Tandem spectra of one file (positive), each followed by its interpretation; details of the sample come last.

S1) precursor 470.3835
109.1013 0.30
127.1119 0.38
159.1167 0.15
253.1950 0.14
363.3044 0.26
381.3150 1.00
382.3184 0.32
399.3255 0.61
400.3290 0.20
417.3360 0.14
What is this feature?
Likely formula C27H48O5 ([M+NH4]+, ion C27H52NO5+). Likely class: Steroids and steroid derivatives. tR 4.3 min.
Candidates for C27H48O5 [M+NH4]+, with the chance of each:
  5beta-Bufol, CC(CCCC(C)(O)CO)C1CCC2C3C(O)CC4CC(O)CCC4(C)C3CC(O)C12C 0.14
  5b-Cholestane-3a,7a,12a,24,25-pentol, CC(CCC(O)C(C)(C)O)C1CCC2C3C(O)CC4CC(O)CCC4(C)C3CC(O)C12C 0.08
  5b-Cholestane-3a,7a,12a,23R,25-pentol, CC(CC(O)CC(C)(C)O)C1CCC2C3C(O)CC4CC(O)CCC4(C)C3CC(O)C12C 0.05
  5beta-cholestane-3alpha,7alpha,12alpha,24,26-pentol, CC(CO)C(O)CCC(C)C1CCC2C3C(O)CC4CC(O)CCC4(C)C3CC(O)C12C 0.04
  other 0.69
Peak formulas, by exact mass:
  109.1013 C8H13+
  127.1119 C8H15O+
  159.1167 C12H15+
  253.1950 C19H25+
  381.3150 C27H41O+ loss of H11NO4
  399.3255 C27H43O2+ loss of H9NO3
  417.3360 C27H45O3+ loss of 2 H2O + NH3

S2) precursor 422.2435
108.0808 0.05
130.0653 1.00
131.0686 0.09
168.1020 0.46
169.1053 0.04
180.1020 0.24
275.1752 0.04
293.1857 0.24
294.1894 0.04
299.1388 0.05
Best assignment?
Likely formula C25H31N3O3 ([M+H]+, ion C25H32N3O3+). tR 4.3 min.
Peak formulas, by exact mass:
  108.0808 C7H10N+
  130.0653 C9H8N+
  168.1020 C9H14NO2+
  180.1020 C10H14NO2+
  275.1752 C16H23N2O2+
  293.1857 C16H25N2O3+
  299.1388 C17H19N2O3+

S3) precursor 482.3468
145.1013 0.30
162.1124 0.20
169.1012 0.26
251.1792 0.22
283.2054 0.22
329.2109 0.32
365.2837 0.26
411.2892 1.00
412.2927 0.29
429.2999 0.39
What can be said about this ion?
Likely formula C27H44O6 ([M+NH4]+, ion C27H48NO6+). tR 4.2 min.
Candidates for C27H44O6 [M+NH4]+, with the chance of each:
  Ecdysone, CC(C(O)CCC(C)(C)O)C1CCC2(O)C3=CC(=O)C4CC(O)C(O)CC4(C)C3CCC12C 0.15
  Ponasterone A, CC(C)CCC(O)C(C)(O)C1CCC2(O)C3=CC(=O)C4CC(O)C(O)CC4(C)C3CCC12C 0.08
  CC(=CCCC(C)C1CCC2C3C(O)CC4CC(O)CC(O)C4(C)C3CC(O)C12C)C(=O)O 0.03
  other 0.74
Peak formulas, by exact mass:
  145.1013 C11H13+
  162.1124 C7H16NO3+
  169.1012 C13H13+
  251.1792 C19H23+
  365.2837 C26H37O+
  411.2892 C27H39O3+ loss of H9NO3
  429.2999 C27H41O4+ loss of 2 H2O + NH3

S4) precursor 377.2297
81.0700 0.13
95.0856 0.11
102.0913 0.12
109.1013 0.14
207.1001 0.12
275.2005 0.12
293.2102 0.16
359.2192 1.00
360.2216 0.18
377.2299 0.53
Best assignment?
Likely formula C20H34O5 ([M+Na]+, ion C20H34NaO5+). tR 4.3 min.
Candidates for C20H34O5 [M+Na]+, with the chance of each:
  dinoprost, CCCCCC(O)C=CC1C(O)CC(O)C1CC=CCCCC(=O)O 0.18
  CCCCCC(O)C=CC(C=O)C(CCCCCCC(=O)O)C(C)=O 0.13
  Prostaglandin H1, CCCCCC(O)C=CC1C2CC(OO2)C1CCCCCCC(=O)O 0.06
  6-beta-Prostaglandin I1, CCCCCC(O)C=CC1C(O)CC2OC(CCCCC(=O)O)CC21 0.04
  other 0.59
Peak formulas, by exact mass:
  81.0700 C6H9+
  95.0856 C7H11+
  109.1013 C8H13+
  207.1001 C10H16NaO3+
  275.2005 C18H27O2+
  359.2192 C20H32NaO4+ loss of H2O
  377.2299 C20H34NaO5+ precursor

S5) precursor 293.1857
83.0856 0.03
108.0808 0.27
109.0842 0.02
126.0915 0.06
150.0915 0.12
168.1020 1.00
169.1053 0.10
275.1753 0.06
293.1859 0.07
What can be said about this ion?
Ion formula C16H25N2O3+; adduct and structure open. May be an in-source fragment of S2. tR 4.2 min.
Peak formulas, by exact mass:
  108.0808 C7H10N+
  126.0915 C7H12NO+
  150.0915 C9H12NO+
  168.1020 C9H14NO2+
  275.1753 C16H23N2O2+ loss of H2O
  293.1859 C16H25N2O3+ precursor

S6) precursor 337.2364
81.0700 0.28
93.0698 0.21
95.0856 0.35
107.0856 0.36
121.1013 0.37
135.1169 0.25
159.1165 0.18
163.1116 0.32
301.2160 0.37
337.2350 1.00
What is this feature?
No annotation. tR 4.3 min.

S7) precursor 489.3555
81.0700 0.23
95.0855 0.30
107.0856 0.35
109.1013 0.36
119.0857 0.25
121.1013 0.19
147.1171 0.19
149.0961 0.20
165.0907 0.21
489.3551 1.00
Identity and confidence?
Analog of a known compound (CC(C(O)C=CC(C)(C)O)C1CCC2(C)C3C(=O)C=C4C(CCC(O)C4(C)C)C3(C)CCC12C); mass difference +15.9949, +O. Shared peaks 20, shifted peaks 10. Formula C30H48O5, [M+H]+. The scaffold is a hypothesis. tR 4.3 min.
Peak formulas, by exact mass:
  81.0700 C6H9+
  95.0855 C7H11+
  107.0856 C8H11+
  109.1013 C8H13+
  119.0857 C9H11+
  121.1013 C9H13+
  147.1171 C11H15+
  149.0961 C10H13O+
  165.0907 C10H13O2+
  489.3551 C30H49O5+ precursor

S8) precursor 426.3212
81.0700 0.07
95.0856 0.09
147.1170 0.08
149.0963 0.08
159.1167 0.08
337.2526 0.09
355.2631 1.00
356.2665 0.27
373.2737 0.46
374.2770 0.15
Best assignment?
cholic acid, C24H40O5, [M+NH4]+, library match (level 2). SMILES CC(CCC(=O)O)C1CCC2C3C(O)CC4CC(O)CCC4(C)C3CC(O)C12C Regioisomers cannot be ruled out by MS2. tR 4.3 min.
Peak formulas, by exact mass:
  81.0700 C6H9+
  95.0856 C7H11+
  147.1170 C11H15+
  159.1167 C12H15+
  337.2526 C24H33O+ loss of H11NO4
  355.2631 C24H35O2+ loss of H9NO3
  373.2737 C24H37O3+ loss of 2 H2O + NH3

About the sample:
Source: Homo sapiens
Instrument: Q Exactive
Study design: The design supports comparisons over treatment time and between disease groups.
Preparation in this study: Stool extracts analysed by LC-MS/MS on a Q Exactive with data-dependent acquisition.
Time: week 3
Clinical group: Crohn's disease
Material: feces
Dataset: Untargeted Metabolomics Samples UCSD
Keywords: untargeted metabolomics, LCMS
